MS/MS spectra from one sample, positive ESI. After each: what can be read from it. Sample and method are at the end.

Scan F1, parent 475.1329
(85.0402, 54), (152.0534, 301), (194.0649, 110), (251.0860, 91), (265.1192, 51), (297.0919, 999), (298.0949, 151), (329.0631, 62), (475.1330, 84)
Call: No confident match or formula. Eluted at 7.2 min.

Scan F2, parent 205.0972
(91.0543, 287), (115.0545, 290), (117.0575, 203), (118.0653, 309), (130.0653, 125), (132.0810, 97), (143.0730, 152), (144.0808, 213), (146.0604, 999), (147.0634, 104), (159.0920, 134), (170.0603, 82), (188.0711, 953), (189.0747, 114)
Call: Level 2: Tryptophan | C11H12N2O2 | [M+H]+ | C(N)(Cc1c[nH]c2ccccc12)C(=O)O Regioisomers cannot be ruled out by MS2. Belongs to Organoheterocyclic compounds / Indoles and derivatives. Eluted at 5.9 min.
Fragment ions: 91.0543: C7H7+; 115.0545: C9H7+ loss of C2H6N2O2; 117.0575: C8H7N+•; 118.0653: C8H8N+ from *c1c[nH]c2ccccc12; 130.0653: C9H8N+ indolylmethyl (quinolinium); 132.0810: C9H10N+ from *Cc1c[nH]c2ccccc12; 143.0730: C10H9N+•; 144.0808: C10H10N+ loss of CH3NO2; 146.0604: C9H8NO+ loss of C2H5NO; 159.0920: C10H11N2+ tryptophan immonium; 170.0603: C11H8NO+ loss of H2O + NH3; 188.0711: C11H10NO2+ loss of NH3

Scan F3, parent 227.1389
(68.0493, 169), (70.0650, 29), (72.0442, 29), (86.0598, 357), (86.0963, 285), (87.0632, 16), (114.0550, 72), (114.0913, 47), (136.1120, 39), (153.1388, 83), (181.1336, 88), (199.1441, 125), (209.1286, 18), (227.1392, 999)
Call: C11H18N2O3, seen as [M+H]+. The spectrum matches cyclo(L-Leu-L-4-Hyp), CC(C)CC1NC(=O)C2CC(O)CN2C1=O (MSI level 2). Stereochemistry is not determined. (Organic acids and derivatives > Carboxylic acids and derivatives). Eluted at 7.0 min.
Fragment ions: 68.0493: C4H6N+; 72.0442: C3H6NO+; 86.0598: C4H8NO+; 86.0963: C5H12N+; 114.0550: C5H8NO2+; 114.0913: C6H12NO+; 136.1120: C9H14N+ loss of C2H5NO3; 153.1388: C9H17N2+ loss of C2H2O3; 181.1336: C10H17N2O+ loss of CH2O2; 199.1441: C10H19N2O2+ loss of CO; 227.1392: C11H19N2O3+ (precursor)

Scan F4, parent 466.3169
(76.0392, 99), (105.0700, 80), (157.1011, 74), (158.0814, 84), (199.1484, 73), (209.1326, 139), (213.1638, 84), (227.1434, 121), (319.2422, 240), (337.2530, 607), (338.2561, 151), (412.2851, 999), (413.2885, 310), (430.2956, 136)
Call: Level 2: glycocholic acid | C26H43NO6 | [M+H]+ | CC(CCC(=O)NCC(=O)O)C1CCC2C3C(O)CC4CC(O)CCC4(C)C3CC(O)C12C. Eluted at 12.0 min.
Fragment ions: 76.0392: C2H6NO2+; 105.0700: C8H9+; 157.1011: C12H13+; 158.0814: C7H12NO3+ from *C(C)CCC(=O)NCC(=O)O; 199.1484: C15H19+; 209.1326: C16H17+; 213.1638: C16H21+; 227.1434: C16H19O+; 319.2422: C24H31+; 337.2530: C24H33O+; 412.2851: C26H38NO3+ loss of 3 H2O; 430.2956: C26H40NO4+ loss of 2 H2O

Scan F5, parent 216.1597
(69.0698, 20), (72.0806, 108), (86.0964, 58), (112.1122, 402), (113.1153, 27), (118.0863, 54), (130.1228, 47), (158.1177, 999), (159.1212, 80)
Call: C11H22NO3+; most likely C11H21NO3 as [M+H]+. No structure assigned. Likely class: Carboxylic acids and derivatives. (p = 0.99). Eluted at 4.9 min.
Ranked candidates for C11H21NO3 [M+H]+: CCC(C)C(NC(C)CC(C)=O)C(=O)O 0.38; CC(=O)CC(C)NC(CC(C)C)C(=O)O 0.03; other 0.59
Fragment ions: 72.0806: C4H10N+; 86.0964: C5H12N+; 112.1122: C7H14N+; 118.0863: C5H12NO2+ loss of C6H10O; 130.1228: C7H16NO+ loss of C4H6O2; 158.1177: C8H16NO2+ loss of C3H6O

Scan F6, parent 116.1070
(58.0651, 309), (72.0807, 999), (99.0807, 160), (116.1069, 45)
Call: Ion formula C6H14NO+; adduct and structure open. (p = 0.99). Eluted at 1.4 min.
Fragment ions: 58.0651: C3H8N+ loss of C3H6O; 72.0807: C4H10N+ loss of C2H4O; 99.0807: C6H11O+ loss of NH3; 116.1069: C6H14NO+ (precursor)

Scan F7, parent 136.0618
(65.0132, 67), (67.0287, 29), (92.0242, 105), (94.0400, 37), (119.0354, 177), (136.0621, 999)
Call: [M+H]+ of Adenine (C5H5N5); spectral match. Nc1nc[nH]c2ncnc1-2. (Organoheterocyclic compounds / Imidazopyrimidines). Eluted at 2.5 min.
Fragment ions: 65.0132: C3HN2+ loss of C2H5N3; 67.0287: C3H3N2+ loss of C2H3N3; 92.0242: C4H2N3+ loss of CH4N2; 94.0400: C4H4N3+ loss of CH2N2; 119.0354: C5H3N4+ loss of NH3; 136.0621: C5H6N5+ (precursor)

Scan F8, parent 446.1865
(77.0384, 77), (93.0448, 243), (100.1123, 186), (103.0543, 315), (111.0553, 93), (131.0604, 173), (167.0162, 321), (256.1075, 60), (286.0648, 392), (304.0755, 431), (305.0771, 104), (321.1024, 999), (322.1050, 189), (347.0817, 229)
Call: C21H28N5O4S+; most likely C21H27N5O4S as [M+H]+. No structure assigned. Likely class: Benzene and substituted derivatives. (p = 0.99). Eluted at 12.2 min.
Fragment ions: 77.0384: C6H5+; 93.0448: C5H5N2+; 100.1123: C6H14N+; 103.0543: C8H7+; 111.0553: C5H7N2O+; 131.0604: C8H7N2+; 167.0162: C8H7O2S+; 286.0648: C14H12N3O2S+; 304.0755: C14H14N3O3S+; 321.1024: C14H17N4O3S+; 347.0817: C15H15N4O4S+ loss of C6H13N

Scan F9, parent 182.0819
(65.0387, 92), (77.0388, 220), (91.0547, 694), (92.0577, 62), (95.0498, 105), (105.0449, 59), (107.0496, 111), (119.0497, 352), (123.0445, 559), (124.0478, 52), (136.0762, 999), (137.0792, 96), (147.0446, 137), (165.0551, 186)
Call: Level 2: Tyrosine | C9H11NO3 | [M+H]+ | NC(Cc1ccc(O)cc1)C(=O)O Stereochemistry is not determined. Class: Carboxylic acids and derivatives. Eluted at 2.0 min.
Fragment ions: 65.0387: C5H5+; 77.0388: C6H5+ phenyl; 91.0547: C7H7+ benzyl/tropylium; 95.0498: C6H7O+ from *c1ccc(O)cc1; 107.0496: C7H7O+ hydroxybenzyl; 119.0497: C8H7O+ loss of CH5NO2; 123.0445: C7H7O2+ loss of C2H5NO; 136.0762: C8H10NO+ tyrosine immonium; 147.0446: C9H7O2+ loss of H2O + NH3; 165.0551: C9H9O3+ loss of NH3

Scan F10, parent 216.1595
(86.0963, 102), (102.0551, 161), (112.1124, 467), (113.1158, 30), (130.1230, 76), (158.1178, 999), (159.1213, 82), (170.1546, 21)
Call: C11H22NO3+; most likely C11H21NO3 as [M+H]+. No structure assigned. Likely class: Carboxylic acids and derivatives. (p = 0.99). Eluted at 5.5 min.
Ranked candidates for C11H21NO3 [M+H]+: CCC(C)C(NC(C)CC(C)=O)C(=O)O 0.38; CC(=O)CC(C)NC(CC(C)C)C(=O)O 0.03; other 0.59
Fragment ions: 86.0963: C5H12N+; 102.0551: C4H8NO2+; 112.1124: C7H14N+; 130.1230: C7H16NO+ loss of C4H6O2; 158.1178: C8H16NO2+ loss of C3H6O

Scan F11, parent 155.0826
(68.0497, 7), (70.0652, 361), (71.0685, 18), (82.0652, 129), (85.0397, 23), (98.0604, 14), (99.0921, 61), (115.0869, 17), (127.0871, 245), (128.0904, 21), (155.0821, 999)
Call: [M+H]+ of C7H10N2O2: Cyclo-prolylglycine, O=C1NCC(=O)N2CCCC12, or an isomer much like it. Likely class: Carboxylic acids and derivatives. (p = 0.91). Eluted at 2.8 min.
Ranked candidates for C7H10N2O2 [M+H]+: Cyclo-prolylglycine, O=C1NCC(=O)N2CCCC12 0.91; other 0.09
Fragment ions: 70.0652: C4H8N+ loss of C3H3NO2; 82.0652: C5H8N+ loss of C2H3NO2; 85.0397: C3H5N2O+ loss of C4H6O; 99.0921: C5H11N2+ loss of C2O2; 127.0871: C6H11N2O+ loss of CO; 155.0821: C7H11N2O2+ (precursor)

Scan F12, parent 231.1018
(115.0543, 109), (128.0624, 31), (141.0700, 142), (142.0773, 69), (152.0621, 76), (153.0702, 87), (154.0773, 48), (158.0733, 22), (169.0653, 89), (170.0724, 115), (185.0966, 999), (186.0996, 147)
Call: C14H15O3+; most likely C14H14O3 as [M+H]+. No structure assigned. Likely class: Naphthalenes. (p = 1.00). Eluted at 12.3 min.
Fragment ions: 115.0543: C9H7+; 141.0700: C11H9+ loss of C3H6O3; 153.0702: C12H9+ loss of C2H6O3; 169.0653: C12H9O+ loss of C2H6O2; 170.0724: C12H10O+•; 185.0966: C13H13O+ loss of CH2O2

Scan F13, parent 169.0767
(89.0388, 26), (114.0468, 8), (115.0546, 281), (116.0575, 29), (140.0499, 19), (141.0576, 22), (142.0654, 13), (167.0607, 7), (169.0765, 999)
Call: Norharman, C11H8N2, [M+H]+, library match (level 2). SMILES c1ccc2c(c1)[nH]c1cnccc12. Eluted at 7.7 min.
Fragment ions: 89.0388: C7H5+ loss of C4H4N2; 115.0546: C9H7+ loss of C2H2N2; 140.0499: C10H6N+ loss of CH3N; 142.0654: C10H8N+ loss of HCN; 169.0765: C11H9N2+ (precursor)

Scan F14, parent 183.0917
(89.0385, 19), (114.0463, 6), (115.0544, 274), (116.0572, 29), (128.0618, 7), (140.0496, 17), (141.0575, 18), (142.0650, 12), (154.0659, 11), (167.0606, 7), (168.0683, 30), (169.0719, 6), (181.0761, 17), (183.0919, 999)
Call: Putatively Harman (C12H10N2, [M+H]+): c1(C)nccc2c1[nH]c1ccccc12. Class: Harmala alkaloids. Eluted at 8.1 min.
Fragment ions: 89.0385: C7H5+ loss of C5H6N2; 115.0544: C9H7+ loss of C3H4N2; 140.0496: C10H6N+ loss of C2H5N; 142.0650: C10H8N+ loss of C2H3N; 154.0659: C11H8N+ loss of CH3N; 167.0606: C11H7N2+ loss of CH4; 168.0683: C11H8N2+•; 183.0919: C12H11N2+ (precursor)

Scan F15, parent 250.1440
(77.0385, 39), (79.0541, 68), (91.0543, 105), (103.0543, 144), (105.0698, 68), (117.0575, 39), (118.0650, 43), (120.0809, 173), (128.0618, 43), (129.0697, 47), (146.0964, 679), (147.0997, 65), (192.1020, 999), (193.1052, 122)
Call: Ion formula C14H20NO3+; adduct and structure open. Likely class: Carboxylic acids and derivatives. (p = 1.00). Eluted at 6.7 min.
Fragment ions: 79.0541: C6H7+; 91.0543: C7H7+; 103.0543: C8H7+; 105.0698: C8H9+; 118.0650: C8H8N+; 120.0809: C8H10N+; 129.0697: C10H9+; 146.0964: C10H12N+; 192.1020: C11H14NO2+ loss of C3H6O

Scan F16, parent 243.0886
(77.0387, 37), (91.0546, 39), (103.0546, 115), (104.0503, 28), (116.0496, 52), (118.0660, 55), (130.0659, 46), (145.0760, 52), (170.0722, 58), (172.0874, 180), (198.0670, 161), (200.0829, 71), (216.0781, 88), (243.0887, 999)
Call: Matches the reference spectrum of lumichrome. Formula C12H10N4O2, ion [M+H]+, structure c12nc3cc(C)c(C)cc3nc1[nH]c(=O)[nH]c2=O. Class: Organoheterocyclic compounds > Pteridines and derivatives. Eluted at 9.2 min.
Fragment ions: 91.0546: C7H7+; 103.0546: C8H7+; 104.0503: C7H6N+; 116.0496: C8H6N+; 118.0660: C8H8N+; 130.0659: C9H8N+; 145.0760: C9H9N2+ loss of C3H2N2O2; 170.0722: C10H8N3+ loss of C2H3NO2; 172.0874: C10H10N3+ loss of C2HNO2; 198.0670: C11H8N3O+ loss of CH3NO; 200.0829: C11H10N3O+ loss of HNCO; 216.0781: C11H10N3O2+ loss of HCN; 243.0887: C12H11N4O2+ (precursor)

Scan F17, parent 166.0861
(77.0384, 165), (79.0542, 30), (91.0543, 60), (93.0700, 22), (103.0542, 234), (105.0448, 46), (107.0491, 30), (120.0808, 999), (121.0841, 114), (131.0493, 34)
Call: Neutral formula C9H11NO2 ([M+H]+); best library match Phenylalanine, SMILES NC(Cc1ccccc1)C(=O)O. Eluted at 3.1 min.
Fragment ions: 77.0384: C6H5+ phenyl; 79.0542: C6H7+ from *c1ccccc1; 91.0543: C7H7+ benzyl/tropylium; 93.0700: C7H9+ from *Cc1ccccc1; 103.0542: C8H7+ loss of CH5NO2; 107.0491: C7H7O+ loss of C2H5NO; 120.0808: C8H10N+ phenylalanine immonium

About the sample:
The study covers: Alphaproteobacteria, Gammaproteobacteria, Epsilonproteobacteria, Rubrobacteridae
MS platform: maXis
Study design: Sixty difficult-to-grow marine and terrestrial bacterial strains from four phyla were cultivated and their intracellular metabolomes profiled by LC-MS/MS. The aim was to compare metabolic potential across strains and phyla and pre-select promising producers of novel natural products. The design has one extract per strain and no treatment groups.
This injection: extract: acetone extract of biomass; material: bacterial cells; method: C18 reversed phase, positive ESI, maXis QToF
Dataset: A metabolomics toolbox to assess and compare the metabolic potential of unexplored recalcitrant bacteria
Keywords: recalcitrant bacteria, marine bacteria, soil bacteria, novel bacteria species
